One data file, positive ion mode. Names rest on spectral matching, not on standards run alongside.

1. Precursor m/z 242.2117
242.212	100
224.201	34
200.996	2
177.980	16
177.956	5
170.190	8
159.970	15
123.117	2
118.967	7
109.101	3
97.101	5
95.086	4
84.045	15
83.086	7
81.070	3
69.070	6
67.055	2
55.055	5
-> Ion formula C14H28NO2+; adduct and structure open. Confidence 0.97. It comes off at 10.5 min.
Peak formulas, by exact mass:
- 242.212 = C14H28NO2+ (precursor)
- 224.201 = C14H26NO+ loss of H2O
- 170.190 = C11H24N+ loss of C3H4O2
- 123.117 = C9H15+ loss of C5H13NO2
- 109.101 = C8H13+ loss of C6H15NO2
- 97.101 = C7H13+ loss of C7H15NO2
- 95.086 = C7H11+ loss of C7H17NO2
- 84.045 = C4H6NO+ loss of C10H22O
- 83.086 = C6H11+ loss of C8H17NO2
- 81.070 = C6H9+ loss of C8H19NO2
- 69.070 = C5H9+ loss of C9H19NO2
- 67.055 = C5H7+ loss of C9H21NO2
- 55.055 = C4H7+ loss of C10H21NO2

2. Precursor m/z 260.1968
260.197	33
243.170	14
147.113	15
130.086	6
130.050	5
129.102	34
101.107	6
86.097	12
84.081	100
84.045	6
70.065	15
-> Putatively H-Lys-Leu-OH (C12H25N3O3, [M+H]+): CC(C)CC(NC(=O)C(N)CCCCN)C(=O)O Alternative with the same formula: Lysyl-Isoleucine (CCC(C)C(NC(=O)C(N)CCCCN)C(=O)O). Compound class: Organic acids and derivatives > Carboxylic acids and derivatives. It comes off at 0.6 min.
Peak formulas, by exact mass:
- 260.197 = C12H26N3O3+ (precursor)
- 243.170 = C12H23N2O3+ loss of NH3
- 147.113 = C6H15N2O2+ loss of C6H11NO
- 130.086 = C6H12NO2+ loss of C6H14N2O
- 130.050 = C5H8NO3+ loss of C7H18N2
- 129.102 = C6H13N2O+ loss of C6H13NO2
- 101.107 = C5H13N2+ loss of C7H13NO3
- 86.097 = C5H12N+ loss of C7H14N2O3
- 84.081 = C5H10N+ loss of C7H16N2O3
- 84.045 = C4H6NO+ loss of C8H20N2O2

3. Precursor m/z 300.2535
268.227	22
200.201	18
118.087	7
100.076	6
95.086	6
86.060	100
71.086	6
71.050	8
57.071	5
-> Likely formula C17H33NO3 ([M+H]+, ion C17H34NO3+). Confidence 0.85. It comes off at 11.1 min.
Peak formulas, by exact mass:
- 268.227 = C16H30NO2+ loss of CH4O
- 200.201 = C12H26NO+ loss of C5H8O2
- 118.087 = C5H12NO2+ loss of C12H22O
- 100.076 = C5H10NO+
- 95.086 = C7H11+
- 86.060 = C4H8NO+
- 71.086 = C5H11+
- 71.050 = C4H7O+
- 57.071 = C4H9+

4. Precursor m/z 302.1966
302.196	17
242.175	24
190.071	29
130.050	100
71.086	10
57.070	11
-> Likely formula C15H27NO5 ([M+H]+, ion C15H28NO5+). Confidence 0.98. It comes off at 9.7 min.
Peak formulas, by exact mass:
- 302.196 = C15H28NO5+ (precursor)
- 242.175 = C13H24NO3+ loss of C2H4O2
- 190.071 = C7H12NO5+ loss of C8H16
- 130.050 = C5H8NO3+ loss of C10H20O2
- 71.086 = C5H11+
- 57.070 = C4H9+

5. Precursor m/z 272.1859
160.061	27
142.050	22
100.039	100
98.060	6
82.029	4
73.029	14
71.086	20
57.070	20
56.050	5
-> Likely formula C14H25NO4 ([M+H]+, ion C14H26NO4+). Confidence 0.84. It comes off at 10.8 min.
Peak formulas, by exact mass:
- 160.061 = C6H10NO4+ loss of C8H16
- 142.050 = C6H8NO3+ loss of C8H18O
- 100.039 = C4H6NO2+ loss of C10H20O2
- 98.060 = C5H8NO+ loss of C9H18O3
- 82.029 = C4H4NO+ loss of C10H22O3
- 73.029 = C3H5O2+ loss of C11H21NO2
- 71.086 = C5H11+
- 57.070 = C4H9+
- 56.050 = C3H6N+

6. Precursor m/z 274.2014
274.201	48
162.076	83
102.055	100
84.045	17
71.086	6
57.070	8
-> Likely formula C14H27NO4 ([M+H]+, ion C14H28NO4+). Confidence 0.92. It comes off at 6.5 min.
Peak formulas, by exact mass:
- 274.201 = C14H28NO4+ (precursor)
- 162.076 = C6H12NO4+ loss of C8H16
- 102.055 = C4H8NO2+ loss of C10H20O2
- 84.045 = C4H6NO+ loss of C10H22O3
- 71.086 = C5H11+
- 57.070 = C4H9+
Ranked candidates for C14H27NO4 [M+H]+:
- CCCCCC(CC)NC(CCCC(=O)O)C(=O)O 0.07
- 3-[2-carboxyethyl(octan-3-yl)amino]propanoic acid, CCCCCC(CC)N(CCC(=O)O)CCC(=O)O 0.07
- other 0.86

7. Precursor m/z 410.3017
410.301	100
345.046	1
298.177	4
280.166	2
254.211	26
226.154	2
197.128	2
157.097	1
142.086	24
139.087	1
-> Likely formula C22H39N3O4 ([M+H]+, ion C22H40N3O4+). Confidence 0.95. It comes off at 7.3 min.
Peak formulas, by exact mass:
- 410.301 = C22H40N3O4+ (precursor)
- 298.177 = C14H24N3O4+ loss of C8H16
- 280.166 = C14H22N3O3+ loss of C8H18O
- 254.211 = C15H28NO2+ loss of C7H12N2O2
- 226.154 = C11H20N3O2+ loss of C11H20O2
- 197.128 = C10H17N2O2+
- 157.097 = C7H13N2O2+
- 142.086 = C7H12NO2+
- 139.087 = C7H11N2O+

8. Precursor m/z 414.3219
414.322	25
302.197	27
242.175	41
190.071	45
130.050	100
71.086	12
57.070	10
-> Likely formula C23H43NO5 ([M+H]+, ion C23H44NO5+). Confidence 0.96. It comes off at 12.1 min.
Peak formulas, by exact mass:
- 414.322 = C23H44NO5+ (precursor)
- 302.197 = C15H28NO5+ loss of C8H16
- 242.175 = C13H24NO3+ loss of C10H20O2
- 190.071 = C7H12NO5+
- 130.050 = C5H8NO3+
- 71.086 = C5H11+
- 57.070 = C4H9+

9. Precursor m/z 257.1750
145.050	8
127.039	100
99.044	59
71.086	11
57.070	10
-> Likely formula C14H24O4 ([M+H]+, ion C14H25O4+). Confidence 0.97. It comes off at 10.8 min.
Peak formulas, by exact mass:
- 145.050 = C6H9O4+ loss of C8H16
- 127.039 = C6H7O3+ loss of C8H18O
- 99.044 = C5H7O2+ loss of C9H18O2
- 71.086 = C5H11+ loss of C9H14O4
- 57.070 = C4H9+

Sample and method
Acquired on: Q Exactive
Study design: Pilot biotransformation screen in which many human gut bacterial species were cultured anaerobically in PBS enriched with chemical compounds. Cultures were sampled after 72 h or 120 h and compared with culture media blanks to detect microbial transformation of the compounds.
This injection: run type: medium control; setting: anaerobic; medium: PBS 1x enriched with chemical compounds; method: reverse phase C18, positive mode, Q Exactive; extract: methanol-water 1:1; time: 72 h
Data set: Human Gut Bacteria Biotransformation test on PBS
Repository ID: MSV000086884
